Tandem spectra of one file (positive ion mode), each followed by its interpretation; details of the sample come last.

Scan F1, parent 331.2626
69.0694 10 C5H9+
81.0697 27 C6H9+
91.0539 17 C7H7+
93.0699 26 C7H9+
95.0851 36 C7H11+
105.0697 37 C8H9+
107.0856 29 C8H11+
109.1009 29 C8H13+
119.0854 100 C9H11+
121.1011 23 C9H13+
123.1171 18 C9H15+
131.0855 14 C10H11+
133.1009 26 C10H13+
135.1167 16 C10H15+
137.1317 10 C10H17+
145.1008 28 C11H13+
147.1166 51 C11H15+
149.1326 19 C11H17+
159.1158 32 C12H15+
161.1324 19 C12H17+
173.1320 21 C13H17+
175.1474 12 C13H19+
187.1499 14
201.1640 18 C15H21+
215.1809 17
271.2413 100 C20H31+
272.2445 23
289.2539 10 C20H33O+
Result: The ion is C22H35O2+. Confidence 1.00. Retention 10.3 min.

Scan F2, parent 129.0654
55.0534 13 C4H7+
56.0491 9 C3H6N+
56.0577 6
58.0660 17 C3H8N+
59.0597 100 C2H7N2+
59.9294 14
60.0447 15 C2H6NO+
60.0630 6
69.0729 9
69.9436 5
70.0639 7
72.0822 20
83.0580 5
83.0844 4
87.0916 12
88.0740 4
98.0982 18
106.0188 9
115.9619 8
121.9681 5
Result: Ion C5H9N2O2+, likely [M+H]+ of C5H8N2O2; structure open. Confidence 0.92. Retention 15.4 min.

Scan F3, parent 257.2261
79.0545 19 C6H7+
81.0697 45 C6H9+
91.0546 69 C7H7+
93.0696 44 C7H9+
95.0851 49 C7H11+
105.0702 100 C8H9+
106.0772 22 C8H10+•
107.0867 51
109.1021 37 C8H13+
117.0708 34 C9H9+
119.0858 63 C9H11+
121.1017 34 C9H13+
129.0684 24
131.0851 69 C10H11+
133.1006 51 C10H13+
135.1170 24 C10H15+
143.0859 26 C11H11+
145.1012 88 C11H13+
147.1168 40 C11H15+
149.1328 31 C11H17+
159.1173 52 C12H15+
161.1332 30 C12H17+
167.0742 22
173.1341 48
187.1475 60 C14H19+
201.1669 53
215.1796 23 C16H23+
257.2271 96 C19H29+ (precursor)
Result: The ion is C19H29+. Confidence 1.00. Retention 10.9 min.

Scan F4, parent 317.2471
55.0540 37 C4H7+
67.0540 19 C5H7+
69.0698 100 C5H9+
79.0543 22 C6H7+
81.0697 43 C6H9+
91.0541 54 C7H7+
93.0696 40 C7H9+
95.0857 41 C7H11+
105.0698 99 C8H9+
107.0856 40 C8H11+
109.1010 39 C8H13+
117.0695 20 C9H9+
119.0854 56 C9H11+
121.1010 22 C9H13+
131.0857 73 C10H11+
133.1011 44 C10H13+
143.0853 31 C11H11+
145.1009 54 C11H13+
147.1167 23 C11H15+
155.0852 23 C12H11+
157.1008 27 C12H13+
159.1166 28 C12H15+
161.0964 36 C11H13O+
169.1007 20 C13H13+
171.1180 17
173.1328 18 C13H17+
197.1322 17
211.1484 20
Result: The ion is C21H33O2+. Confidence 1.00. Retention 10.2 min.

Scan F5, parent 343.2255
81.0701 9 C6H9+
91.0545 12 C7H7+
93.0698 10 C7H9+
95.0851 11 C7H11+
105.0693 21 C8H9+
107.0854 10 C8H11+
109.1009 11 C8H13+
119.0845 10 C9H11+
129.0693 8 C10H9+
131.0850 22 C10H11+
133.1018 10 C10H13+
143.0858 23 C11H11+
145.1017 11 C11H13+
157.1003 20 C12H13+
159.1164 8 C12H15+
171.0808 26 C12H11O+
171.1170 16 C13H15+
183.1178 12 C14H15+
185.0977 15
185.1320 9 C14H17+
199.1131 12
199.1481 14 C15H19+
227.1421 24 C16H19O+
241.1608 8
255.2116 12 C19H27+
283.2056 100 C20H27O+
284.2094 22
341.2450 19
Result: The ion is C22H31O3+. Confidence 1.00. Retention 10.6 min.

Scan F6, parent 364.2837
69.0703 48 C5H9+
81.0694 48 C6H9+
91.0539 28 C7H7+
93.0698 67 C7H9+
95.0857 61 C7H11+
105.0697 77 C8H9+
107.0864 72 C8H11+
109.1017 54 C8H13+
119.0852 52 C9H11+
121.1011 55 C9H13+
131.0850 54 C10H11+
133.1011 41 C10H13+
135.1167 62 C10H15+
145.1013 57 C11H13+
147.1160 36 C11H15+
149.0954 32 C10H13O+
149.1324 25 C11H17+
157.1003 36 C12H13+
159.1168 43 C12H15+
161.1327 22 C12H17+
173.1328 30 C13H17+
175.1116 23 C12H15O+
185.1309 27
199.1474 23 C15H19+
201.1642 23 C15H21+
269.2241 25
287.2380 100 C20H31O+
288.2449 28 C20H32O+•
Result: Ion C22H38NO3+, likely [M+NH4]+ of C22H34O3; structure open. Confidence 0.93. Retention 10.7 min.

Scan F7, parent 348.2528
69.0696 38 C5H9+
81.0701 36 C6H9+
93.0699 28 C7H9+
95.0854 32 C7H11+
105.0700 59 C8H9+
107.0854 41 C8H11+
109.1018 64 C8H13+
119.0859 47 C9H11+
131.0858 63 C10H11+
143.0855 60 C11H11+
145.1012 55 C11H13+
155.0849 25 C12H11+
157.1011 70 C12H13+
159.1165 42 C12H15+
171.1162 41 C13H15+
173.1340 25
183.1159 25 C14H15+
185.1329 67 C14H17+
197.1326 49
199.1477 70 C15H19+
225.1266 26
241.1959 100 C18H25+
243.1390 37
253.1957 41 C19H25+
255.2110 40 C19H27+
259.1688 56 C17H23O2+
271.2059 41 C19H27O+
299.2007 77 C20H27O2+
Result: Ion C21H34NO3+, likely [M+NH4]+ of C21H30O3; structure open. Confidence 0.95. Retention 10.2 min.

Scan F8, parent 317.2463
55.0536 24 C4H7+
67.0537 16 C5H7+
69.0701 67 C5H9+
79.0541 23 C6H7+
81.0698 38 C6H9+
91.0544 48 C7H7+
93.0698 38 C7H9+
95.0854 49 C7H11+
105.0698 100 C8H9+
107.0852 52 C8H11+
109.1012 45 C8H13+
117.0689 26 C9H9+
119.0855 57 C9H11+
121.1016 21 C9H13+
123.1170 19 C9H15+
131.0854 62 C10H11+
133.1011 44 C10H13+
143.0852 36 C11H11+
145.1004 70 C11H13+
147.1163 33 C11H15+
155.0847 22 C12H11+
157.1014 26 C12H13+
159.1160 34 C12H15+
161.0950 34
173.1324 17 C13H17+
197.1330 17
199.1480 18 C15H19+
211.1503 16
Result: The ion is C21H33O2+. Confidence 1.00. Retention 10.6 min.

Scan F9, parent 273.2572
79.0528 11
81.0697 41 C6H9+
91.0541 18 C7H7+
93.0697 43 C7H9+
95.0856 58 C7H11+
105.0688 16
107.0850 43 C8H11+
109.1010 30 C8H13+
119.0878 17
121.1008 50 C9H13+
123.1171 35 C9H15+
133.1004 13 C10H13+
135.1155 29
137.1320 30 C10H17+
147.1154 12
149.1325 100 C11H17+
150.1346 17
150.1405 17
159.1165 17 C12H15+
161.1330 14 C12H17+
163.1477 24 C12H19+
167.0721 11
177.1607 11
180.0808 24
181.0883 11
189.1622 16
191.1766 11
203.1803 10 C15H23+
Result: The ion is C20H33+. Confidence 1.00. Retention 11.2 min.

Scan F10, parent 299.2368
81.0699 29 C6H9+
91.0549 20 C7H7+
93.0702 35 C7H9+
95.0858 24 C7H11+
105.0704 55 C8H9+
119.0851 25 C9H11+
129.0692 31 C10H9+
131.0857 57 C10H11+
141.0701 22 C11H9+
143.0853 44 C11H11+
145.1015 41 C11H13+
154.0802 19
155.0854 52 C12H11+
157.1009 44 C12H13+
159.1173 39 C12H15+
169.1004 57 C13H13+
171.1165 40 C13H15+
173.1341 23
181.1005 25
183.1167 55 C14H15+
185.1345 41
197.1324 52 C15H17+
199.1514 23
211.1473 52 C16H19+
225.1640 32 C17H21+
267.2091 100 C20H27+
268.2163 29
299.2381 69 C21H31O+ (precursor)
Result: The ion is C21H31O+. Confidence 0.98. Retention 10.9 min.

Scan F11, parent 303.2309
55.0523 17
81.0693 39 C6H9+
91.0546 29 C7H7+
93.0697 27 C7H9+
95.0854 100 C7H11+
105.0701 89 C8H9+
107.0849 64 C8H11+
108.0884 23
109.0640 18 C7H9O+
109.0730 24
109.1025 36
119.0854 50 C9H11+
121.1039 42
129.0702 31 C10H9+
131.0851 23 C10H11+
133.1004 24 C10H13+
138.1347 19
143.0845 21 C11H11+
145.1001 48
149.1270 19
153.1380 19
159.1153 20
161.0968 23 C11H13O+
171.1199 22
189.1318 34
201.1639 23 C15H21+
230.2127 20
267.2141 20
Result: The ion is C20H31O2+. Confidence 1.00. Retention 13.0 min.
Structure candidates for C20H30O2 [M+H]+, most likely first: Methyl-1-testosterone, CC12C=CC(=O)CC1CCC1C2CCC2(C)C1CCC2(C)O: 0.07 | Norethandrolone, CCC1(O)CCC2C3CCC4=CC(=O)CCC4C3CCC21C: 0.06 | Stenbolone, CC1=CC2(C)C(CCC3C2CCC2(C)C(O)CCC32)CC1=O: 0.03 | something else: 0.84

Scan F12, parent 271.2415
81.0692 64 C6H9+
91.0536 26 C7H7+
93.0697 66 C7H9+
95.0859 88 C7H11+
105.0699 100 C8H9+
107.0854 84 C8H11+
109.1011 89 C8H13+
117.0699 22 C9H9+
119.0853 72 C9H11+
121.1013 52 C9H13+
123.1150 31
131.0853 43 C10H11+
133.1009 41 C10H13+
135.1163 33 C10H15+
143.0856 19 C11H11+
145.1005 90 C11H13+
147.1173 47 C11H15+
149.1324 46 C11H17+
159.1167 77 C12H15+
161.1328 57 C12H17+
163.1480 32 C12H19+
173.1319 31 C13H17+
175.1477 25 C13H19+
187.1484 21 C14H19+
201.1641 42 C15H21+
215.1820 36
269.2298 21
271.2402 92 C20H31+ (precursor)
Result: The ion is C20H31+. Confidence 1.00. Retention 10.8 min.

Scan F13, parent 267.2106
81.0689 31 C6H9+
91.0532 37
93.0698 36 C7H9+
105.0702 45 C8H9+
107.0846 30 C8H11+
109.1002 32
117.0683 24
119.0851 45 C9H11+
129.0700 31 C10H9+
131.0847 31 C10H11+
133.1005 31 C10H13+
142.0777 31 C11H10+•
143.0854 48 C11H11+
145.1008 100 C11H13+
155.0856 42 C12H11+
156.0929 24 C12H12+•
157.1020 59 C12H13+
159.1173 32 C12H15+
169.1003 37 C13H13+
171.1182 57
173.1320 28 C13H17+
183.1166 29 C14H15+
185.1328 56 C14H17+
197.1327 41 C15H17+
199.1492 24 C15H19+
211.1468 28
213.1621 27
267.2112 96 C20H27+ (precursor)
Result: The ion is C20H27+. Confidence 1.00. Retention 10.4 min.

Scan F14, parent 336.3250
55.0543 36 C4H7+
57.0698 29 C4H9+
79.0547 19 C6H7+
81.0704 51 C6H9+
83.0847 44 C6H11+
84.0880 16
93.0692 14 C7H9+
95.0859 70 C7H11+
97.1013 30 C7H13+
100.0773 28
107.0866 16
109.1008 100 C8H13+
111.1193 32
114.0895 26
121.1012 28 C9H13+
123.1178 28 C9H15+
128.1073 23 C7H14NO+
135.1159 16 C10H15+
137.1315 16 C10H17+
142.1214 15
151.1590 15
161.1321 22 C12H17+
165.1247 14
205.1986 15
288.2371 15
301.2882 15 C22H37+
319.2979 45 C22H39O+
336.3237 17 C22H42NO+ (precursor)
Result: Ion C22H42NO+, likely [M+H]+ of C22H41NO; structure open. Confidence 0.91. Retention 11.2 min.

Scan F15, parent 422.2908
81.0696 29 C6H9+
93.0697 25 C7H9+
95.0859 40 C7H11+
105.0696 40 C8H9+
107.0856 41 C8H11+
109.1017 37 C8H13+
119.0850 51 C9H11+
121.1009 26 C9H13+
131.0856 30 C10H11+
133.1004 29 C10H13+
143.0855 31 C11H11+
145.1010 56 C11H13+
157.1007 32 C12H13+
159.1165 43 C12H15+
169.0995 25
171.1163 27 C13H15+
173.1336 29
187.1478 26 C14H19+
199.1479 29 C15H19+
201.1642 35 C15H21+
211.1483 39 C16H19+
217.1585 25 C15H21O+
229.1582 59 C16H21O+
257.2274 22 C19H29+
267.2117 40
285.2220 100 C20H29O+
286.2251 29
303.2317 38 C20H31O2+
Result: Ion C24H40NO5+, likely [M+NH4]+ of C24H36O5; structure open. Confidence 0.99. Retention 10.1 min.

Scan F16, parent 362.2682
69.0697 38 C5H9+
81.0698 37 C6H9+
93.0699 22 C7H9+
95.0858 23 C7H11+
105.0704 39 C8H9+
107.0853 26 C8H11+
109.1013 69 C8H13+
119.0854 34 C9H11+
131.0852 51 C10H11+
133.1004 18 C10H13+
143.0856 44 C11H11+
145.1016 47 C11H13+
147.1170 19 C11H15+
155.0866 19
157.1007 35 C12H13+
159.1162 36 C12H15+
171.1163 33 C13H15+
185.1325 47 C14H17+
197.1323 33 C15H17+
199.1483 57 C15H19+
217.1222 22 C14H17O2+
241.1952 100 C18H25+
243.1366 29
253.1959 32 C19H25+
255.2111 42 C19H27+
259.1684 45 C17H23O2+
271.2052 34 C19H27O+
299.2026 57
Result: The ion is C22H36NO3+. Confidence 1.00. Retention 10.5 min.

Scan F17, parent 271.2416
55.0540 29 C4H7+
67.0539 17 C5H7+
69.0697 49 C5H9+
81.0696 43 C6H9+
91.0541 30 C7H7+
93.0700 40 C7H9+
95.0856 40 C7H11+
105.0700 74 C8H9+
107.0858 48 C8H11+
109.1011 35 C8H13+
119.0855 94 C9H11+
121.1009 41 C9H13+
123.1169 21 C9H15+
131.0854 26 C10H11+
133.1010 26 C10H13+
145.1011 53 C11H13+
147.1167 53 C11H15+
149.1325 25 C11H17+
157.1007 24 C12H13+
159.1164 42 C12H15+
161.1319 27 C12H17+
171.1163 22 C13H15+
173.1325 21 C13H17+
185.1323 27 C14H17+
187.1479 30 C14H19+
201.1638 23 C15H21+
215.1789 33 C16H23+
271.2422 100 C20H31+ (precursor)
Result: The ion is C20H31+. Confidence 1.00. Retention 10.3 min.

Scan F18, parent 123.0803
53.0388 9 C4H5+
62.9279 3
65.0391 7 C5H5+
67.0542 2 C5H7+
77.0365 2
80.0618 2
81.0701 10 C6H9+
83.0611 4
93.0711 3
94.0626 3
94.0730 4
95.0489 3 C6H7O+
95.0867 11
96.0461 2
105.0422 3
105.0699 17 C8H9+
106.0648 3
107.0697 2
108.0589 2
121.0655 3
123.0799 100 C8H11O+ (precursor)
Result: The ion is C8H11O+. Confidence 0.99. Retention 14.4 min.
Structure candidates for C8H10O [M+H]+, most likely first: 5-Hepten-3-yn-2-one, 6-methyl- (9CI), CC(=O)C#CC=C(C)C: 0.06 | 5-methylcyclohexa-1,4-diene-1-carbaldehyde, CC1=CCC=C(C=O)C1: 0.04 | something else: 0.90

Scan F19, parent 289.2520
81.0697 75 C6H9+
83.0861 10 C6H11+
91.0539 16 C7H7+
93.0699 59 C7H9+
95.0851 67 C7H11+
105.0706 26 C8H9+
107.0851 55 C8H11+
109.1009 53 C8H13+
119.0850 25 C9H11+
121.1005 100 C9H13+
122.1043 10
123.1165 10 C9H15+
133.1005 19 C10H13+
135.1153 27
145.1035 10
147.1158 16
147.1214 16
149.1319 19 C11H17+
159.1160 10 C12H15+
161.1302 13
173.1314 9
177.1647 11 C13H21+
180.0816 12
201.1625 9
215.1865 12
261.2550 8
271.2431 19 C20H31+
289.2498 20 C20H33O+ (precursor)
Result: The ion is C20H33O+. Class: Prenol lipids. Confidence 1.00. Retention 11.1 min.

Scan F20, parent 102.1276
46.0645 26 C2H8N+
58.0658 40 C3H8N+
59.0589 6
59.0689 6
60.0439 5
70.0652 6
72.0767 2
74.0957 5 C4H12N+
77.0365 3
79.0180 3
88.0203 3
90.0206 8
92.9869 3
95.0191 5
100.1153 3
102.1282 100 C6H16N+ (precursor)
Result: Ion C6H16N+, likely [M+H]+ of C6H15N; structure open. Class: Organonitrogen compounds. Confidence 0.92. Retention 10.1 min.
Structure candidates for C6H15N [M+H]+, most likely first: Triethylamine, CCN(CC)CC: 0.51 | something else: 0.49

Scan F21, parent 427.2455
105.0701 5 C8H9+
107.0847 4 C8H11+
119.0849 5 C9H11+
131.0856 5 C10H11+
145.1005 5 C11H13+
367.2240 100 C22H32NaO3+
368.2280 25
427.2457 78
Result: Ion C24H36NaO5+, likely [M+Na]+ of C24H36O5; structure open. Class: Prenol lipids. Confidence 0.95. Retention 10.1 min.
Structure candidates for C24H36O5 [M+Na]+, most likely first: CC(=O)OC1C(C)=CC(O)CC(C)=CCCC(C)=CC=C(C(C)C)C1OC(C)=O: 0.07 | CC(=O)OC1CC(C)=CC(=O)CC(C)C=CC2(C)CCC(C(C)(C)OC(C)=O)C12: 0.06 | something else: 0.87

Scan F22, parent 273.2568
55.0542 9 C4H7+
69.0696 9 C5H9+
79.0539 11 C6H7+
81.0697 42 C6H9+
83.0855 7 C6H11+
91.0545 7 C7H7+
93.0696 43 C7H9+
95.0854 64 C7H11+
105.0703 15 C8H9+
107.0857 41 C8H11+
109.1013 36 C8H13+
119.0851 14 C9H11+
121.1011 36 C9H13+
123.1165 24 C9H15+
133.1016 10 C10H13+
135.1174 18 C10H15+
137.1330 28 C10H17+
147.1161 8 C11H15+
149.1326 100 C11H17+
150.1349 8
161.1334 12 C12H17+
163.1478 18 C12H19+
175.1477 6 C13H19+
177.1644 7 C13H21+
189.1638 11 C14H21+
203.1786 5 C15H23+
217.1936 6
273.2585 16 C20H33+ (precursor)
Result: The ion is C20H33+. Confidence 1.00. Retention 10.6 min.

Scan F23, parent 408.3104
69.0700 23 C5H9+
81.0700 24 C6H9+
83.0855 10 C6H11+
93.0699 16 C7H9+
95.0857 38 C7H11+
105.0698 31 C8H9+
107.0859 31 C8H11+
109.1016 34 C8H13+
119.0856 100 C9H11+
121.1013 34 C9H13+
123.1170 18 C9H15+
133.1011 24 C10H13+
135.1174 17 C10H15+
145.1012 28 C11H13+
147.1169 47 C11H15+
149.1328 21 C11H17+
159.1169 47 C12H15+
161.1322 24 C12H17+
163.1479 14 C12H19+
173.1324 17 C13H17+
175.1475 15 C13H19+
187.1481 19 C14H19+
189.1637 15 C14H21+
201.1642 22 C15H21+
215.1790 30 C16H23+
271.2419 93 C20H31+
272.2457 21
289.2520 13 C20H33O+
Result: Ion C24H42NO4+, likely [M+NH4]+ of C24H38O4; structure open. Confidence 0.99. Retention 10.9 min.

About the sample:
Organism or sample type: Dictyotales
Acquired on: UHPLC-ESI-MS qTof
Preparation in this study: Algal samples extracted, analysed by UHPLC-ESI-qTOF MS/MS.
Title: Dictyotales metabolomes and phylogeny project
